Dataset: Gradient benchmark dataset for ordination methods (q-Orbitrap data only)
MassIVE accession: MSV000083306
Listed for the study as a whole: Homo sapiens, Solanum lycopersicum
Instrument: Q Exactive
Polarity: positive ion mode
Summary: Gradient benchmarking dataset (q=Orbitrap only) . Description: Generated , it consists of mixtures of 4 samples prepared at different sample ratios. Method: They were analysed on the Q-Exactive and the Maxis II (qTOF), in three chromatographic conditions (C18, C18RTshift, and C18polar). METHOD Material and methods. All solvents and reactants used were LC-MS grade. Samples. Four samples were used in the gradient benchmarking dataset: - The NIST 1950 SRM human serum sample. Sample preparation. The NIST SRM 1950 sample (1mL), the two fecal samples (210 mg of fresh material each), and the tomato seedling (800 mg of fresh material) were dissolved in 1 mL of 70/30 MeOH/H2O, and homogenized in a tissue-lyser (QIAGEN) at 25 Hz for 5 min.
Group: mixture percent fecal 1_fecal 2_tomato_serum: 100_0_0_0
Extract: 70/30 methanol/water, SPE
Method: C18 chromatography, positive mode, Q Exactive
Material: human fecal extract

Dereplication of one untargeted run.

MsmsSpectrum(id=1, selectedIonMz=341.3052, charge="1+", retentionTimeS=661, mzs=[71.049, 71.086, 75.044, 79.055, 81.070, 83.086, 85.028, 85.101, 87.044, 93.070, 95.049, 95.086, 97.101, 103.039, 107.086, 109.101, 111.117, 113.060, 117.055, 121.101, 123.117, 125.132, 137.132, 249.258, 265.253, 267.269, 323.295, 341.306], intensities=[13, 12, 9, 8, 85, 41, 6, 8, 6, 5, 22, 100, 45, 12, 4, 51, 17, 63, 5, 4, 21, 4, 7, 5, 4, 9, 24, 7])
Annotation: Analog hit: FA 22:1 | [M+H]+ | delta +1.9793 | +O -CH2. So [M+H]+ of C21H40O3. The link is tentative.
Fragment ions: 71.049: C4H7O+; 71.086: C5H11+; 79.055: C6H7+; 81.070: C6H9+; 83.086: C6H11+; 85.028: C4H5O2+; 85.101: C6H13+; 87.044: C4H7O2+; 93.070: C7H9+; 95.049: C6H7O+; 95.086: C7H11+; 97.101: C7H13+; 107.086: C8H11+; 109.101: C8H13+; 111.117: C8H15+; 113.060: C6H9O2+; 125.132: C9H17+; 137.132: C10H17+; 323.295: C21H39O2+ (loss of H2O); 341.306: C21H41O3+ (precursor)

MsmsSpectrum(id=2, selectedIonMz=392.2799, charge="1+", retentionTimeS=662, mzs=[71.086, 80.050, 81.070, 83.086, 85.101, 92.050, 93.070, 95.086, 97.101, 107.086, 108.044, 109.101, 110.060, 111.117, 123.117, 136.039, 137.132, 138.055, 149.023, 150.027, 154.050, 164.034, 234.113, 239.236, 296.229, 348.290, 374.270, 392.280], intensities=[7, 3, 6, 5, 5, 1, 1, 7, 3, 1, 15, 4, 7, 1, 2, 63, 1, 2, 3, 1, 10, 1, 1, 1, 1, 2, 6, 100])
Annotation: Ion formula C23H38NO4+; adduct and structure open.
Fragment ions: 71.086: C5H11+; 80.050: C5H6N+; 81.070: C6H9+; 83.086: C6H11+; 85.101: C6H13+; 95.086: C7H11+; 97.101: C7H13+; 108.044: C6H6NO+; 109.101: C8H13+; 110.060: C6H8NO+; 136.039: C7H6NO2+; 149.023: C8H5O3+; 154.050: C7H8NO3+; 374.270: C23H36NO3+ (loss of H2O); 392.280: C23H38NO4+ (precursor)

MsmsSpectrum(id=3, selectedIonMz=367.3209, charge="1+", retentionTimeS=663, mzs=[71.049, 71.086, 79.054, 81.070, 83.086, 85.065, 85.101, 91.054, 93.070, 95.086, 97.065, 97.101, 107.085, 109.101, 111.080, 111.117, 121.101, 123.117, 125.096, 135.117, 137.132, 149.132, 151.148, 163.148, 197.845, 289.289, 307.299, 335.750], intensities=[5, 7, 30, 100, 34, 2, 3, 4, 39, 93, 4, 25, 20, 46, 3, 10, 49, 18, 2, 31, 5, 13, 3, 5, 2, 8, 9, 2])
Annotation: Ion formula C23H43O3+; adduct and structure open.
Fragment ions: 71.049: C4H7O+; 71.086: C5H11+; 79.054: C6H7+; 81.070: C6H9+; 83.086: C6H11+; 91.054: C7H7+; 93.070: C7H9+; 95.086: C7H11+; 97.101: C7H13+; 107.085: C8H11+; 109.101: C8H13+; 111.117: C8H15+; 137.132: C10H17+; 149.132: C11H17+; 163.148: C12H19+; 289.289: C21H37+ (loss of C2H6O3); 307.299: C21H39O+ (loss of C2H4O2)

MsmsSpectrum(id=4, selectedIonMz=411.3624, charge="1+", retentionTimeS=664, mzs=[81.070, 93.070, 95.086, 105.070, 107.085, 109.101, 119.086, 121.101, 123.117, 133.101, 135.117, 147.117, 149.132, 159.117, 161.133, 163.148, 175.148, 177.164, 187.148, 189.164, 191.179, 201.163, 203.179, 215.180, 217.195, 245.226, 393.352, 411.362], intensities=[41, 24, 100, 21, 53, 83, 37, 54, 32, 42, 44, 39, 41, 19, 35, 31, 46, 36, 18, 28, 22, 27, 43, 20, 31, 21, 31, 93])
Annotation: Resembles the [M+H-H2O]+ spectrum of Beta-Boswellic acid (CC1CCC2(C)CCC3(C)C(=CCC4C5(C)CCC(O)C(C)(C(=O)O)C5CCC43C)C2C1C, m/z 439.3571); the precursor differs by -CO. Ion formula C29H47O+. The formula is firmer than the structure.
Fragment ions: 81.070: C6H9+; 93.070: C7H9+; 95.086: C7H11+; 105.070: C8H9+; 107.085: C8H11+; 109.101: C8H13+; 119.086: C9H11+; 147.117: C11H15+; 149.132: C11H17+; 159.117: C12H15+; 161.133: C12H17+; 163.148: C12H19+; 175.148: C13H19+; 177.164: C13H21+; 187.148: C14H19+; 189.164: C14H21+; 191.179: C14H23+; 201.163: C15H21+; 203.179: C15H23+; 215.180: C16H23+ (loss of C13H24O); 217.195: C16H25+ (loss of C13H22O); 245.226: C18H29+ (loss of C11H18O); 411.362: C29H47O+ (precursor)

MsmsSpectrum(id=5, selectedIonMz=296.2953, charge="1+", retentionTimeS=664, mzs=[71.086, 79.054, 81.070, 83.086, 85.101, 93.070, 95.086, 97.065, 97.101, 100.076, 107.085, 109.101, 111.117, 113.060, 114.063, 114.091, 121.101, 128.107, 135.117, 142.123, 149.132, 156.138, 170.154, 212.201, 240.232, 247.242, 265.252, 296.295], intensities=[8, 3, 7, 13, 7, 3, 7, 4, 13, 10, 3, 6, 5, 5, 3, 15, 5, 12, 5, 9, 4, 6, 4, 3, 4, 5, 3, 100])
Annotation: C19H38NO+; most likely C19H37NO as [M+H]+. No structure assigned.
Fragment ions: 71.086: C5H11+; 79.054: C6H7+; 81.070: C6H9+; 83.086: C6H11+; 85.101: C6H13+; 93.070: C7H9+; 95.086: C7H11+; 97.065: C6H9O+ (loss of C13H29N); 97.101: C7H13+ (loss of C12H25NO); 100.076: C5H10NO+ (loss of C14H28); 107.085: C8H11+ (loss of C11H27NO); 109.101: C8H13+ (loss of C11H25NO); 111.117: C8H15+ (loss of C11H23NO); 114.091: C6H12NO+ (loss of C13H26); 128.107: C7H14NO+ (loss of C12H24); 142.123: C8H16NO+ (loss of C11H22); 149.132: C11H17+ (loss of C8H21NO); 156.138: C9H18NO+ (loss of C10H20); 170.154: C10H20NO+ (loss of C9H18); 212.201: C13H26NO+ (loss of C6H12); 240.232: C15H30NO+ (loss of C4H8); 247.242: C18H31+ (loss of CH7NO); 265.252: C18H33O+ (loss of CH5N); 296.295: C19H38NO+ (precursor)

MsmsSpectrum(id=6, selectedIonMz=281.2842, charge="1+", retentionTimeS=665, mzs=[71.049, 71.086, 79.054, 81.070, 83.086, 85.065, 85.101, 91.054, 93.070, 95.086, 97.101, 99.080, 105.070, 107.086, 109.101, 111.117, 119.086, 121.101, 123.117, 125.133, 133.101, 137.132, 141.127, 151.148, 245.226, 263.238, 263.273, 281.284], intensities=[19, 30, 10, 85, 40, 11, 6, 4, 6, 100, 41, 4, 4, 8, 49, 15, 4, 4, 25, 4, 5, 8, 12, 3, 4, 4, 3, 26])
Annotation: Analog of FA 20:2; mass difference -27.9949, -CO. That gives C19H36O ([M+H]+). Treat the relationship as a lead only.
Fragment ions: 71.086: C5H11+; 79.054: C6H7+; 81.070: C6H9+; 83.086: C6H11+ (loss of C13H26O); 85.065: C5H9O+ (loss of C14H28); 85.101: C6H13+ (loss of C13H24O); 93.070: C7H9+ (loss of C12H28O); 95.086: C7H11+ (loss of C12H26O); 97.101: C7H13+ (loss of C12H24O); 99.080: C6H11O+ (loss of C13H26); 107.086: C8H11+ (loss of C11H26O); 109.101: C8H13+ (loss of C11H24O); 111.117: C8H15+ (loss of C11H22O); 137.132: C10H17+ (loss of C9H20O); 151.148: C11H19+ (loss of C8H18O); 263.273: C19H35+ (loss of H2O); 281.284: C19H37O+ (precursor)

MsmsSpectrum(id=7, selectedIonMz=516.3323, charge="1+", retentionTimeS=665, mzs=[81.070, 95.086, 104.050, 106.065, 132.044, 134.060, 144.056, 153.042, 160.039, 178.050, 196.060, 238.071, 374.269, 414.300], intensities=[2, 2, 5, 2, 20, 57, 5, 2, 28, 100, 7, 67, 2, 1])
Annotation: Formula only (level 4): ion C30H46NO6+; adduct uncertain.
Fragment ions: 104.050: C7H6N+; 132.044: C8H6NO+; 134.060: C8H8NO+; 160.039: C9H6NO2+; 178.050: C9H8NO3+; 196.060: C9H10NO4+; 238.071: C11H12NO5+

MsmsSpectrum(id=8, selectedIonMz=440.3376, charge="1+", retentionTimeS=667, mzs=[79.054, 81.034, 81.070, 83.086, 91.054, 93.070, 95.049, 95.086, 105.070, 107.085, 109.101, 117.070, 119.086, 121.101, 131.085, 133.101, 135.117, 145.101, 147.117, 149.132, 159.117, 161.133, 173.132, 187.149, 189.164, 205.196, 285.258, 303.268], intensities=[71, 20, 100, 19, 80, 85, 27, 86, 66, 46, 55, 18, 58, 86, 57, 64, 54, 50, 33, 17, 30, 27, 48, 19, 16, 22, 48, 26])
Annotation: Tentative composition C25H46NO5+.
Fragment ions: 79.054: C6H7+; 81.034: C5H5O+; 81.070: C6H9+; 83.086: C6H11+; 91.054: C7H7+; 93.070: C7H9+; 95.049: C6H7O+; 95.086: C7H11+; 105.070: C8H9+; 107.085: C8H11+; 109.101: C8H13+; 117.070: C9H9+; 119.086: C9H11+; 131.085: C10H11+; 145.101: C11H13+; 147.117: C11H15+; 149.132: C11H17+; 159.117: C12H15+; 161.133: C12H17+; 173.132: C13H17+; 187.149: C14H19+; 189.164: C14H21+; 205.196: C15H25+; 303.268: C21H35O+ (loss of C4H11NO4)
